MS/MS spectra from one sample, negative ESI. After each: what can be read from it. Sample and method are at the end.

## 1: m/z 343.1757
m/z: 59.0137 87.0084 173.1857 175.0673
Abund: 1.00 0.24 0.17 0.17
ann: [C2H3O2-] [C3H3O3-] - -
Interpretation: The ion is C17H27O7-. tR 8.5 min. Energy setting: 30.

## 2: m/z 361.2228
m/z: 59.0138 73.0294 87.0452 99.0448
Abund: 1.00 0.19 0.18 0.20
ann: [C2H3O2-] [C3H5O2-] [C4H7O2-] [C5H7O2-]
Interpretation: The ion is C18H33O7-. tR 8.5 min. Energy setting: 30.

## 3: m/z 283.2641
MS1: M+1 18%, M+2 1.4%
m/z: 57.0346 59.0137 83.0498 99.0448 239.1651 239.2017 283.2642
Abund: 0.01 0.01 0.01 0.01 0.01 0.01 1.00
ann: [C3H5O-] [C2H3O2-] [C5H7O-] [C5H7O2-] - [C15H27O2- (loss of C3H8)] [precursor]
Interpretation: The ion is C18H35O2-. May be an in-source fragment. tR 8.5 min. Energy setting: 30.

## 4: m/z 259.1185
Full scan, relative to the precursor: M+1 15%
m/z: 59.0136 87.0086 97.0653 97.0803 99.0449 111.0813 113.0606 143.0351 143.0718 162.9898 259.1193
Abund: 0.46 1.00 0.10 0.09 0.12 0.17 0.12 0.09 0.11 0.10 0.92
ann: [C2H3O2-] [C3H3O3-] [C6H9O-] - [C5H7O2-] [C7H11O-] [C6H9O2-] [C6H7O4-] [C7H11O3-] - [precursor]
Interpretation: The ion is C12H19O6-. tR 8.5 min. Energy setting: 30.

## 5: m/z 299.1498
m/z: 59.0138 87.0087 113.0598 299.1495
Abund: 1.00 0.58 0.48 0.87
ann: [C2H3O2-] [C3H3O3-] [C6H9O2-] [precursor]
Interpretation: The ion is C15H23O6-. This ion alone may not settle the call. tR 8.5 min. Energy setting: 30.

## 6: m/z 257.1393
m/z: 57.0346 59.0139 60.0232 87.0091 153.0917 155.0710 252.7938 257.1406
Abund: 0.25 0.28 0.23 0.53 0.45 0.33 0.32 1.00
ann: [C3H5O-] [C2H3O2-] - [C3H3O3-] [C9H13O2-] [C8H11O3-] - [precursor]
Interpretation: The ion is C13H21O5-. tR 8.5 min. Energy setting: 30.

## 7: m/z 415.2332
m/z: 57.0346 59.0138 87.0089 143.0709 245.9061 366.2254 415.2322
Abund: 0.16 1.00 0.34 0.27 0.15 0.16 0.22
ann: [C3H5O-] [C2H3O2-] [C3H3O3-] [C7H11O3-] - - [precursor]
Interpretation: The ion is C21H35O8-. tR 8.5 min. Energy setting: 30.

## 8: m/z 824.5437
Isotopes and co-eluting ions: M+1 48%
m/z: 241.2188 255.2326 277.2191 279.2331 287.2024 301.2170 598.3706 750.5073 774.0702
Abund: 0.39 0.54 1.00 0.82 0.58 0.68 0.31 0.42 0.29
ann: - [C16H31O2-] - [C18H31O2-] [C19H27O2-] [C20H29O2-] - [C42H73NO8P- (loss of C3H6O2)] -
Interpretation: PC 16:0_19:5, C43H76NO8P, [M+CH3COO]-; phosphatidylcholine by its class-specific fragments. tR 8.5 min. Energy setting: 30.

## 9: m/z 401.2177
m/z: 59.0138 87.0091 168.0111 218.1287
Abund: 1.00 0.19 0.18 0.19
ann: [C2H3O2-] [C3H3O3-] - -
Interpretation: The ion is C20H33O8-. tR 8.5 min. Energy setting: 30.

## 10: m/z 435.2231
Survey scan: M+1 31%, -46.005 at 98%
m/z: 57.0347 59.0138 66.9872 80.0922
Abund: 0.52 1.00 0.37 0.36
ann: [C3H5O-] [C2H3O2-] - -
Interpretation: The ion is C20H35O10-. This ion alone may not settle the call. tR 8.5 min. Energy setting: 30.

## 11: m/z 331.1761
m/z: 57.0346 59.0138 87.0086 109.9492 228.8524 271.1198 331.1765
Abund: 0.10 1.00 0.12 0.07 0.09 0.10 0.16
ann: [C3H5O-] [C2H3O2-] [C3H3O3-] - - - [precursor]
Interpretation: The ion is C16H27O7-. tR 8.5 min. Energy setting: 30.

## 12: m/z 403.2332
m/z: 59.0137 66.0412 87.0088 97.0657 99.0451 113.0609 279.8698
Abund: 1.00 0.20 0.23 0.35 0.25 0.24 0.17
ann: [C2H3O2-] - [C3H3O3-] [C6H9O-] [C5H7O2-] [C6H9O2-] -
Interpretation: The ion is C20H35O8-. tR 8.5 min. Energy setting: 30.

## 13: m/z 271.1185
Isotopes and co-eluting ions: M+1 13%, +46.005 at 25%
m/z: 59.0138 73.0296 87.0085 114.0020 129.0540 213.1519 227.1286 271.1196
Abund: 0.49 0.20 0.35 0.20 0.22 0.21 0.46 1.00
ann: [C2H3O2-] [C3H5O2-] [C3H3O3-] - - - [C12H19O4- (loss of CO2)] [precursor]
Interpretation: The ion is C13H19O6-. tR 8.5 min. Energy setting: 30.

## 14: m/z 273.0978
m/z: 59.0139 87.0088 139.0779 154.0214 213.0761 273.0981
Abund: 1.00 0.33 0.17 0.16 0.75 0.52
ann: [C2H3O2-] [C3H3O3-] - - [C10H13O5- (loss of C2H4O2)] [precursor]
Interpretation: The ion is C12H17O7-. tR 8.5 min. Energy setting: 30.

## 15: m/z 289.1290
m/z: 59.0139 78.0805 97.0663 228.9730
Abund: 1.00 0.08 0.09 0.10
ann: [C2H3O2-] - [C6H9O-] -
Interpretation: The ion is C13H21O7-. tR 8.6 min. Energy setting: 30.

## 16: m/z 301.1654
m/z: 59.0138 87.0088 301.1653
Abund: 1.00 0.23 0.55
ann: [C2H3O2-] [C3H3O3-] [precursor]
Interpretation: The ion is C15H25O6-. tR 8.6 min. Energy setting: 30.

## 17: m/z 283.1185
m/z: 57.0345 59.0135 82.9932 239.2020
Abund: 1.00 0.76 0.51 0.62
ann: [C3H5O-] [C2H3O2-] - -
Interpretation: The ion is C14H19O6-. tR 8.6 min. Energy setting: 30.

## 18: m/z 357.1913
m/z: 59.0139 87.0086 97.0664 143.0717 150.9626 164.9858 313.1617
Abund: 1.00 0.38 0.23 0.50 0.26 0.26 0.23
ann: [C2H3O2-] [C3H3O3-] [C6H9O-] [C7H11O3-] - - -
Interpretation: The ion is C18H29O7-. tR 8.6 min. Energy setting: 30.

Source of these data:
Organism or sample type: Caenorhabditis elegans
Mass spectrometer: Thermo Orbitrap ID-X Tribrid
Preparation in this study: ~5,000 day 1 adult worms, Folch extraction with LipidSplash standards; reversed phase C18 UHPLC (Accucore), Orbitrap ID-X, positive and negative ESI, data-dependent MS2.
Run details: genotype: osm-8(dr170) ptr-23(dr180) double mutant; time: day 1 adult; method: negative mode lipidomics, C18; material: whole worms (day 1 adults); medium: NGM plates with OP50, 51 mM NaCl
Title: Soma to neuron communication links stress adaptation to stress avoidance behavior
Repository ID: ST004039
